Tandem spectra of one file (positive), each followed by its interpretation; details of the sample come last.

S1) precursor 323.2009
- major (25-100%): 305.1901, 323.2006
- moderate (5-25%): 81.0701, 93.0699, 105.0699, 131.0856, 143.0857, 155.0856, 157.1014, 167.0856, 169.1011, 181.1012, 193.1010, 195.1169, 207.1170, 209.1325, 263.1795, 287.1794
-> The ion is C22H27O2+. RT 4.8 min.

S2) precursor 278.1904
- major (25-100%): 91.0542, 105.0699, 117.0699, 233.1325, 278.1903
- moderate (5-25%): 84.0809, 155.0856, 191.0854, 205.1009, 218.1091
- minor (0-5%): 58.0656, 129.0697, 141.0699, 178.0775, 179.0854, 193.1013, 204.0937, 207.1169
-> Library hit: Amitriptyline; C20H23N; [M+H]+; C1Cc2ccccc2C(=CCCN(C)C)c2ccccc21. RT 4.6 min.

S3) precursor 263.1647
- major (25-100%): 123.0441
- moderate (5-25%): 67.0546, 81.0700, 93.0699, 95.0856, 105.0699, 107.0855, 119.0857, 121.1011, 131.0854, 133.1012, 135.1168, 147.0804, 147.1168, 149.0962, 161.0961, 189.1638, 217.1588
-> The ion is C16H23O3+. RT 4.8 min.

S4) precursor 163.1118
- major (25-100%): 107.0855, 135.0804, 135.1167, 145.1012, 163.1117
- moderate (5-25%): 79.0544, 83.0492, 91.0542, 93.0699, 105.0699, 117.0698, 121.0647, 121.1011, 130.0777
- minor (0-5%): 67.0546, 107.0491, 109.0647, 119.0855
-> The ion is C11H15O+. RT 4.6 min.

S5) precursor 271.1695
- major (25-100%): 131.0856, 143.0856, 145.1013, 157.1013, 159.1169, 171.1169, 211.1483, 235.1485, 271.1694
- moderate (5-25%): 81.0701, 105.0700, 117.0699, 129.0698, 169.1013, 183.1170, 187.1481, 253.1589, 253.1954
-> The ion is C18H23O2+. RT 4.8 min.

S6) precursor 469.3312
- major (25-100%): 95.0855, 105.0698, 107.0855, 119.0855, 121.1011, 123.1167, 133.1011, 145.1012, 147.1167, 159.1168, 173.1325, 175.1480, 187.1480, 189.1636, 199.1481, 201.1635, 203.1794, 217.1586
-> The ion is C30H45O4+. Class: Prenol lipids. RT 4.6 min.

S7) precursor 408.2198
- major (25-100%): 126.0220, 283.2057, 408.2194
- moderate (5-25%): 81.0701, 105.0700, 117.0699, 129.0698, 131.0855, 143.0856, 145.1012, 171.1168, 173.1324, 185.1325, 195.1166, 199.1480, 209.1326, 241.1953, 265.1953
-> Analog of FA 20:5 amide of taurine; mass difference -2.0157, -H2. Ion C22H34NO4S+, neutral C22H33NO4S. Suggests two fewer hydrogens (one more ring or double bond). The link is tentative. RT 4.6 min.

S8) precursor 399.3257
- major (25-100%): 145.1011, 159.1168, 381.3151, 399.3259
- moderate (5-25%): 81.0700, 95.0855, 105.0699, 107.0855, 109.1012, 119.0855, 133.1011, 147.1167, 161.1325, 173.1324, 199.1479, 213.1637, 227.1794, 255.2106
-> The ion is C27H43O2+. Class: Steroids and steroid derivatives. RT 4.5 min.

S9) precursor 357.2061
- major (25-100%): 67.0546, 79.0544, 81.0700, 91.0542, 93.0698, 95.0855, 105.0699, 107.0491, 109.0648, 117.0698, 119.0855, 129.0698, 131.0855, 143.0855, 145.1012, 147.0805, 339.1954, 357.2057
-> The ion is C22H29O4+. RT 4.6 min.

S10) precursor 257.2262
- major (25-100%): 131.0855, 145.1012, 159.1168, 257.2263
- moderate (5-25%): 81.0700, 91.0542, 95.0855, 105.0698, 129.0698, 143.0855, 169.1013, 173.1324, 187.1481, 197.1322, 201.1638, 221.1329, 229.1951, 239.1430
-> The ion is C19H29+. RT 4.6 min.
Possible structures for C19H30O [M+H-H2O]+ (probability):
nonadeca-4,8,10,13,16-pentaen-7-ol, CCC=CCC=CCC=CC=CC(O)CC=CCCC 0.14
CCC=CCC(O)C=CC=CCC=CCC=CCCC (in silico) 0.07
other 0.79

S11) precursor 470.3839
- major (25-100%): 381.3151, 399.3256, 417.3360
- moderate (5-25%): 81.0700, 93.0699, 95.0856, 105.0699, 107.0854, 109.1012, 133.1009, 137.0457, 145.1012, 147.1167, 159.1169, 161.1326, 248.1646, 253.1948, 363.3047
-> The ion is C27H52NO5+. Class: Steroids and steroid derivatives. RT 4.6 min.

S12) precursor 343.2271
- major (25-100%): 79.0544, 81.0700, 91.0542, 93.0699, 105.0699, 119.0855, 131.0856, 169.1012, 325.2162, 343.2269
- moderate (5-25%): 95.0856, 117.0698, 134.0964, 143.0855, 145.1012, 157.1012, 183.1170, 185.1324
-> The ion is C22H31O3+. RT 4.6 min.

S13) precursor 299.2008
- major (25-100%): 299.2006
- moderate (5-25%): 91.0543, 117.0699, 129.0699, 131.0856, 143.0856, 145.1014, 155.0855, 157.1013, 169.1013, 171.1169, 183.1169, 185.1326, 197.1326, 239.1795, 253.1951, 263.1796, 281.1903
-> The ion is C20H27O2+. RT 4.8 min.

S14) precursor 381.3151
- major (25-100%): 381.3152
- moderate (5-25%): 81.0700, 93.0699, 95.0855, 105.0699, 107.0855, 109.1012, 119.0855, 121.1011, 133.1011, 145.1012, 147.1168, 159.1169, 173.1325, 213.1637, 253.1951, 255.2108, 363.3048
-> Level 4: C27H41O+. Co-elutes with S8, which gives this ion as a fragment: possibly formed in the source. RT 4.6 min.

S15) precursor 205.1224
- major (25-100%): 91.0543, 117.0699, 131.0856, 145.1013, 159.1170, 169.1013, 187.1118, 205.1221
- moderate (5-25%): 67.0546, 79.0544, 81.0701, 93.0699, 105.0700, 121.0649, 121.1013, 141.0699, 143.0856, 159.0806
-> The ion is C13H17O2+. RT 4.9 min.

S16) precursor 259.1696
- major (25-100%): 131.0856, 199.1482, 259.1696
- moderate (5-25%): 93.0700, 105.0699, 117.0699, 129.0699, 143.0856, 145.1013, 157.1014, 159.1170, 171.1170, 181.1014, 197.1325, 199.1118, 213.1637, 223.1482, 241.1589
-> The ion is C17H23O2+. RT 4.8 min.

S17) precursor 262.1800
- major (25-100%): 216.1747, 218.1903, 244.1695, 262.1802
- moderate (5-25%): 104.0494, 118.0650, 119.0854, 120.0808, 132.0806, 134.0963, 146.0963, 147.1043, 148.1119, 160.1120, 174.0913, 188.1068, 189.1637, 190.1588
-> The ion is C16H24NO2+. RT 4.6 min.

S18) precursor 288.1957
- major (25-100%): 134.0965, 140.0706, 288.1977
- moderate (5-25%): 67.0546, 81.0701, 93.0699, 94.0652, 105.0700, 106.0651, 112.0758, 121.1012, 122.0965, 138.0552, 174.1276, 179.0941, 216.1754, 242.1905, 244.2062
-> The ion is C18H26NO2+. RT 4.8 min.

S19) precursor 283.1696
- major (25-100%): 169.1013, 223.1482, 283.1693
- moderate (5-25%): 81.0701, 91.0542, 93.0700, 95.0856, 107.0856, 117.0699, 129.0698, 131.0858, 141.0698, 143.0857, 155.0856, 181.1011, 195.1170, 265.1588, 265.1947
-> The ion is C19H23O2+. RT 4.9 min.

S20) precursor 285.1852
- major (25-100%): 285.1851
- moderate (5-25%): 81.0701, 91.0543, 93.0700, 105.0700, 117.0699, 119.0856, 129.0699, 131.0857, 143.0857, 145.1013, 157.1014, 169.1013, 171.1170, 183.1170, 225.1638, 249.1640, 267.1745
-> The ion is C19H25O2+. RT 4.8 min.

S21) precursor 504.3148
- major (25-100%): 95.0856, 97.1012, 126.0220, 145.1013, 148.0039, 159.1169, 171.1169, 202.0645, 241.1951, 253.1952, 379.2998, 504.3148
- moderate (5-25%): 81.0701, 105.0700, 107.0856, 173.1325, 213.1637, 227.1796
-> The ion is best explained as C29H46NO4S+. RT 4.7 min.

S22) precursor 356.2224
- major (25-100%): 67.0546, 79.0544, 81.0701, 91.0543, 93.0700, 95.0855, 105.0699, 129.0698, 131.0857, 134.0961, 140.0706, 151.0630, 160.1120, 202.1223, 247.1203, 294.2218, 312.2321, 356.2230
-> Tentative composition C22H30NO3+. RT 4.6 min.

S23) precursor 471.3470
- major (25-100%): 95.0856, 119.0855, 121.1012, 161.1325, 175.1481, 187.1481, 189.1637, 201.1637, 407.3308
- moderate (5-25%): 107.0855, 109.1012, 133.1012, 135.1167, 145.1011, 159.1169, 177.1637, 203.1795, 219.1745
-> The ion is C30H47O4+. Class: Prenol lipids. RT 4.9 min.

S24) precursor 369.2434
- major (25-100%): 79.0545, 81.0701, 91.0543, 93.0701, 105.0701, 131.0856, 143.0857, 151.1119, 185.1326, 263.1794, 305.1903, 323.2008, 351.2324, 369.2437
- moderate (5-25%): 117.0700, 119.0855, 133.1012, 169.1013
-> The ion is C24H33O3+. Class: Fatty Acyls. RT 4.7 min.

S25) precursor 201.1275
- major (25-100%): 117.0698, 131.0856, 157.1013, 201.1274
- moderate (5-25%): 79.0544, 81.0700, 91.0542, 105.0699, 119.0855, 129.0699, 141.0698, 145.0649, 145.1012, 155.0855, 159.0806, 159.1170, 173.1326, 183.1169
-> The ion is C14H17O+. RT 4.7 min.

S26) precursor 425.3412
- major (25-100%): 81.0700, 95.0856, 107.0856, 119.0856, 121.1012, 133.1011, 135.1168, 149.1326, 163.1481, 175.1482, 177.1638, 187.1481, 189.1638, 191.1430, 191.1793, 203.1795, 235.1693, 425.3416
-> The ion is C29H45O2+. RT 4.9 min.

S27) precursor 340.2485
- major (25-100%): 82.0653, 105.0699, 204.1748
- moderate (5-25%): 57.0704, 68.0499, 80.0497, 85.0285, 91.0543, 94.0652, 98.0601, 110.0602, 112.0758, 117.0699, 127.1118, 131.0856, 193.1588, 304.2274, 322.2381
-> Likely formula C19H33NO4 ([M+H]+, ion C19H34NO4+). RT 4.7 min.
Possible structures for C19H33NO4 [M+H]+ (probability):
CCCCCC(O)C=CC1NCC(O)C1CC=CCCCC(=O)O 0.10
other 0.90

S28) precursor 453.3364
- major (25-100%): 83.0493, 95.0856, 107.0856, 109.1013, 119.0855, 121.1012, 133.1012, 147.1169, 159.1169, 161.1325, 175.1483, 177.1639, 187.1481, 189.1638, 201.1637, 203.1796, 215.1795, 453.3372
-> The ion is C30H45O3+. Class: Prenol lipids. RT 4.9 min.

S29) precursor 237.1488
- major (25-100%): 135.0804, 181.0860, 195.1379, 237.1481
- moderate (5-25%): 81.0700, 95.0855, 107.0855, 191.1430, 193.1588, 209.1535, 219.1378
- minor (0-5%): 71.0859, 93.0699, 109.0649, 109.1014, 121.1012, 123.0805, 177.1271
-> The ion is C14H21O3+. RT 4.7 min.

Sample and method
Source given for the study: environmental samples
Instrument: Q Exactive
Method: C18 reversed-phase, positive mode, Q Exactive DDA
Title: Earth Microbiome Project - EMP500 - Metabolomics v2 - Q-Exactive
